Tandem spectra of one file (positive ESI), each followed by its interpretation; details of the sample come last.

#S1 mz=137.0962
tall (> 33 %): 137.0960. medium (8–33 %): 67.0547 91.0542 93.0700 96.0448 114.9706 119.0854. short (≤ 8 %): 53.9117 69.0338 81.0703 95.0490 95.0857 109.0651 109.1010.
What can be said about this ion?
Ion formula C9H13O+; adduct and structure open. Confidence 1.00. It comes off at 2.8 min.
Fragment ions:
  m/z 67.0547 C5H7+
  m/z 69.0338 C4H5O+
  m/z 81.0703 C6H9+
  m/z 91.0542 C7H7+
  m/z 93.0700 C7H9+
  m/z 95.0490 C6H7O+
  m/z 95.0857 C7H11+
  m/z 109.0651 C7H9O+
  m/z 109.1010 C8H13+
  m/z 119.0854 C9H11+
  m/z 137.0960 C9H13O+ (precursor)

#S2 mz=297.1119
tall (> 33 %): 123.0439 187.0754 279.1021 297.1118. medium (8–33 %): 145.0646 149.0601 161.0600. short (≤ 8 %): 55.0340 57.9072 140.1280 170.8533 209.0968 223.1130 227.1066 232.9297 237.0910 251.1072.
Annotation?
Ion formula C18H17O4+; adduct and structure open. Confidence 1.00. It comes off at 2.7 min.
Fragment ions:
  m/z 123.0439 C7H7O2+
  m/z 145.0646 C10H9O+
  m/z 149.0601 C9H9O2+
  m/z 161.0600 C10H9O2+
  m/z 187.0754 C12H11O2+
  m/z 209.0968 C15H13O+
  m/z 227.1066 C15H15O2+
  m/z 237.0910 C16H13O2+
  m/z 251.1072 C17H15O2+
  m/z 279.1021 C18H15O3+
  m/z 297.1118 C18H17O4+ (precursor)

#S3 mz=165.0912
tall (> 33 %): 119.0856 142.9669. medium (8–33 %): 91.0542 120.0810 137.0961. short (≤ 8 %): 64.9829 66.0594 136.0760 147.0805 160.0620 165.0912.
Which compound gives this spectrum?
Ion C10H13O2+, likely [M+H]+ of C10H12O2; structure open. Confidence 0.90. It comes off at 2.7 min.
Candidates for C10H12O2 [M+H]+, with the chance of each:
  2-phenylbutyric acid, CCC(C(=O)O)c1ccccc1, p=0.31
  2-methyl-3-phenylpropanoic acid, CC(Cc1ccccc1)C(=O)O, p=0.04
  not listed, p=0.65
Fragment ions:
  m/z 91.0542 C7H7+
  m/z 119.0856 C9H11+
  m/z 137.0961 C9H13O+
  m/z 147.0805 C10H11O+
  m/z 165.0912 C10H13O2+ (precursor)

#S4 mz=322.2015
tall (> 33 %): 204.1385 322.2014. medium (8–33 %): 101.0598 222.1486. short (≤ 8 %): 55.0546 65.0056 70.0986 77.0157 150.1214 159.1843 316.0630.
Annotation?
Ion formula C18H28NO4+; adduct and structure open. Confidence 1.00. It comes off at 2.8 min.
Fragment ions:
  m/z 55.0546 C4H7+
  m/z 101.0598 C5H9O2+
  m/z 204.1385 C13H18NO+
  m/z 222.1486 C13H20NO2+
  m/z 322.2014 C18H28NO4+ (precursor)

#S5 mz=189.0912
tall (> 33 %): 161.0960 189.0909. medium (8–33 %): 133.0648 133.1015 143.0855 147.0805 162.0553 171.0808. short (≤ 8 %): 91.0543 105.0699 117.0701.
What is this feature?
Ion formula C12H13O2+; adduct and structure open. Confidence 1.00. It comes off at 2.7 min.
Fragment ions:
  m/z 91.0543 C7H7+
  m/z 105.0699 C8H9+
  m/z 117.0701 C9H9+
  m/z 133.0648 C9H9O+
  m/z 133.1015 C10H13+
  m/z 143.0855 C11H11+
  m/z 147.0805 C10H11O+
  m/z 161.0960 C11H13O+
  m/z 171.0808 C12H11O+
  m/z 189.0909 C12H13O2+ (precursor)

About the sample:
Organism: Rattus
Acquired on: Q Exactive
Preparation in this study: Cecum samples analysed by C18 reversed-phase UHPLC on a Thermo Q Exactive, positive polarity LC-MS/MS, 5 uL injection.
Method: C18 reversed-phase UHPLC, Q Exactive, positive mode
Material: cecum
Data set: SEED - Rat Cecum
Tags: SEED, CMI, rat, cecum
